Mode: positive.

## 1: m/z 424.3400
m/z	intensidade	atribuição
55.055	46	C4H7+
60.081	143	C3H10N+
67.055	32
69.070	67	C5H9+
81.070	40	C6H9+
83.086	39
85.029	999	C4H5O2+
86.097	43	C5H12N+
95.086	35
125.000	31
184.073	129
424.342	676	precursor
ID: Ion formula C25H46NO4+; adduct and structure open. Estimated probability 0.99. It comes off at 6.4 min.

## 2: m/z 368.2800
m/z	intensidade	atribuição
55.055	416	C4H7+
56.050	229	C3H6N+
57.034	213	C3H5O+
58.066	272	C3H8N+
60.045	331	C2H6NO+
67.055	580	C5H7+
69.071	599	C5H9+
69.910	225
79.055	613	C6H7+
81.034	303	C5H5O+
81.070	999	C6H9+
85.029	284	C4H5O2+
91.055	428	C7H7+
93.070	605	C7H9+
95.050	435	C6H7O+
95.086	524	C7H11+
97.065	221	C6H9O+
105.070	217	C8H9+
107.086	454	C8H11+
108.081	313	C7H10N+
109.065	701	C7H9O+
109.101	211	C8H13+
119.086	266	C9H11+
121.101	402	C9H13+
123.081	609	C8H11O+
124.112	256	C8H14N+
291.195	472	C18H27O3+ (loss of C3H11NO)
308.223	306	C18H30NO3+ (loss of C3H8O)
ID: Ion formula C21H38NO4+; adduct and structure open. Estimated probability 0.99. It comes off at 5.4 min.

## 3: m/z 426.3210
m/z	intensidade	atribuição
55.055	104	C4H7+
70.066	46
79.055	55	C6H7+
81.070	91	C6H9+
89.060	205
89.081	51
91.054	45	C7H7+
95.086	115	C7H11+
105.070	110	C8H9+
107.086	61	C8H11+
110.060	63
119.085	63	C9H11+
133.101	75	C10H13+
143.085	62	C11H11+
145.101	88	C11H13+
145.122	48	C8H17O2+
159.116	84	C12H15+
184.073	62
190.047	48
193.119	94
252.291	44
268.085	53
355.263	999	C24H35O2+ (loss of H9NO3)
362.232	88
373.275	386	C24H37O3+ (loss of 2 H2O + NH3)
380.243	82
408.241	72
426.317	294	precursor
ID: cholic acid, CC(CCC(=O)O)C1CCC2C3C(O)CC4CC(O)CCC4(C)C3CC(O)C12C or a close isomer (C24H40O5, [M+NH4]+). Estimated probability 0.94. It comes off at 5.1 min.
Possible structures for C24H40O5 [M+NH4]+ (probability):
  cholic acid, CC(CCC(=O)O)C1CCC2C3C(O)CC4CC(O)CCC4(C)C3CC(O)C12C, p=11%
  CC(CCC(=O)O)C1C(O)CC2C3C(O)CC4CCCCC4(C)C3CC(O)C21C, p=6%
  avicholic acid, CC(CCC(=O)O)C1C(O)CC2C3C(O)CC4CC(O)CCC4(C)C3CCC21C, p=5%
  1,3,12-Trihydroxycholan-24-oic acid, CC(CCC(=O)O)C1CCC2C3CCC4CC(O)CC(O)C4(C)C3CC(O)C12C, p=4%
  3alpha,12alpha,15alpha-Trihydroxy-5beta-cholan-24-oic Acid, CC(CCC(=O)O)C1CC(O)C2C3CCC4CC(O)CCC4(C)C3CC(O)C12C, p=3%
  other, p=71%

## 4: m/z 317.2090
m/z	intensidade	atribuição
55.055	89	C4H7+
67.055	163	C5H7+
69.071	85	C5H9+
71.086	421	C5H11+
79.055	119	C6H7+
81.070	227	C6H9+
91.055	199	C7H7+
93.070	96	C7H9+
99.081	228	C6H11O+
105.070	170	C8H9+
117.070	209	C9H9+
128.062	114
129.070	249	C10H9+
131.085	179	C10H11+
133.065	97	C9H9O+
141.070	118	C11H9+
143.086	398	C11H11+
145.101	97	C11H13+
155.085	146	C12H11+
157.101	170	C12H13+
169.101	123	C13H13+
183.117	146	C14H15+
185.096	242	C13H13O+
201.127	209	C14H17O+
203.107	408	C13H15O2+
281.190	90	C20H25O+ (loss of 2 H2O)
299.200	413	C20H27O2+ (loss of H2O)
317.211	999	precursor
ID: Ion formula C20H29O3+; adduct and structure open. Estimated probability 1.00. It comes off at 4.8 min.

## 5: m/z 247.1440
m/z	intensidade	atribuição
60.081	669	C3H10N+ protonated trimethylamine
118.065	281	C8H8N+ (*c1c[nH]c2ccccc12)
143.073	31
144.081	170	C10H10N+
146.060	775	C9H8NO+
170.060	63	C11H8NO+ (loss of C3H11NO)
188.071	999	C11H10NO2+ (loss of C3H9N)
247.144	78	precursor
ID: [M+H]+, C14H18N2O2, C[N+](C)(C)C(Cc1c[nH]c2ccccc12)C(=O)[O-], Hypaphorine [level 2]. It comes off at 2.0 min.

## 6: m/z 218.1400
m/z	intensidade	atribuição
55.935	43
56.050	67
60.081	80	C3H10N+
62.982	88
70.066	36
72.081	37
82.945	64
84.081	45	C5H10N+
85.029	999	C4H5O2+
102.055	102
116.992	46
126.092	33
128.071	46
128.951	39
130.086	36
145.076	35
159.065	109	C7H11O4+ (loss of C3H9N)
172.097	97
174.087	103
176.972	47
200.129	50
218.138	358	precursor
ID: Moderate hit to Propionylcarnitine, C(C)C(=O)OC(CC(=O)[O-])C[N+](C)(C)C; C10H19NO4 as [M+H]+. The formula is firmer than the structure. Lipid shorthand: CAR 3:0. It comes off at 0.6 min.

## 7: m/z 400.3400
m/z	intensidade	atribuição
60.081	102	C3H10N+
85.029	999	C4H5O2+
341.269	39
400.342	478	precursor
ID: Ion formula C23H46NO4+; adduct and structure open. Estimated probability 1.00. It comes off at 6.6 min.

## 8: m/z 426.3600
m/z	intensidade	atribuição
55.055	38
57.071	57	C4H9+
60.082	155	C3H10N+
69.070	43	C5H9+
71.074	47
81.070	34
85.029	759	C4H5O2+
86.097	421	C5H12N+
95.086	45	C7H11+
98.985	31
104.107	41	C5H14NO+
125.000	228
130.065	70	C9H8N+
137.046	36
158.060	130
160.076	31
184.073	999
426.358	381	precursor
ID: Level 3: CAR 18:1 | C25H47NO4 | [M+H]+. The chain is known only by its carbons and double bonds. It comes off at 6.8 min.

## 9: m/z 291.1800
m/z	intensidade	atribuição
55.055	311	C4H7+
57.071	192	C4H9+
59.050	45	C3H7O+
67.055	30
73.065	31
81.070	33
83.050	251	C5H7O+
89.060	439	C4H9O2+
101.060	266	C5H9O2+
101.097	66	C6H13O+
107.071	164	C4H11O3+
111.044	427	C6H7O2+
127.075	32
129.055	120	C6H9O3+
145.122	194	C8H17O2+
155.070	397	C8H11O3+
157.086	62	C8H13O3+
163.133	480	C8H19O3+
173.081	999	C8H13O4+
217.107	76	C10H17O5+ (loss of C4H10O)
255.158	51	C14H23O4+ (loss of 2 H2O)
ID: Ion C14H27O6+, likely [M+H]+ of C14H26O6; structure open. Estimated probability 1.00. It comes off at 5.0 min.
Possible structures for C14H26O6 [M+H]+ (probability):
  6-[2-(2-butoxyethoxy)ethoxy]-6-oxohexanoic acid, CCCCOCCOCCOC(=O)CCCCC(=O)O, p=46%
  other, p=54%

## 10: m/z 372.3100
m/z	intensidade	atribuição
55.055	31
60.082	136	C3H10N+
68.050	128	C4H6N+
81.070	101	C6H9+
84.081	35
85.029	999	C4H5O2+
86.097	124	C5H12N+
104.107	42	C5H14NO+
105.070	35
122.096	87	C8H12N+
130.065	105	C9H8N+
139.123	38
144.081	40
144.102	42	C7H14NO2+
146.059	147
147.117	103	C11H15+
185.128	112
188.071	45
243.134	48
267.159	141
331.069	37
ID: Ion formula C21H42NO4+; adduct and structure open. Estimated probability 0.91. It comes off at 4.1 min.

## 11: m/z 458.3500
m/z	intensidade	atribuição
57.034	34
60.081	123	C3H10N+
69.070	32
81.070	45	C6H9+
85.029	999	C4H5O2+
95.086	49	C7H11+
144.102	33
184.073	62
315.252	57	C18H35O4+
458.347	681	precursor
ID: Level 3: CAR 18:1;O2 | C25H47NO6 | [M+H]+. It comes off at 5.7 min.

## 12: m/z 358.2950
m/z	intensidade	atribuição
55.055	62	C4H7+
55.935	225
60.081	220	C3H10N+
67.055	314	C5H7+
69.070	109	C5H9+
71.930	68
72.938	180
81.070	935	C6H9+
85.029	222	C4H5O2+
90.948	122
95.086	999	C7H11+
113.976	85
129.971	65
137.132	347	C10H17+
151.977	69
155.143	170	C10H19O+
210.034	65
228.044	122
229.052	121
238.064	116
267.067	72
284.070	257
285.078	185
299.185	59
302.081	105
303.089	254
328.097	289
346.107	56
ID: Ion formula C20H40NO4+; adduct and structure open. Estimated probability 0.93. It comes off at 4.8 min.

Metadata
Species: Papio
MS platform: Q Exactive
Preparation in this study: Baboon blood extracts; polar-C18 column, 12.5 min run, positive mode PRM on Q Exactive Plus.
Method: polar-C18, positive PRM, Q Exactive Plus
Material: blood
Data set: Massive UTEP BB Pos PRM 04192019
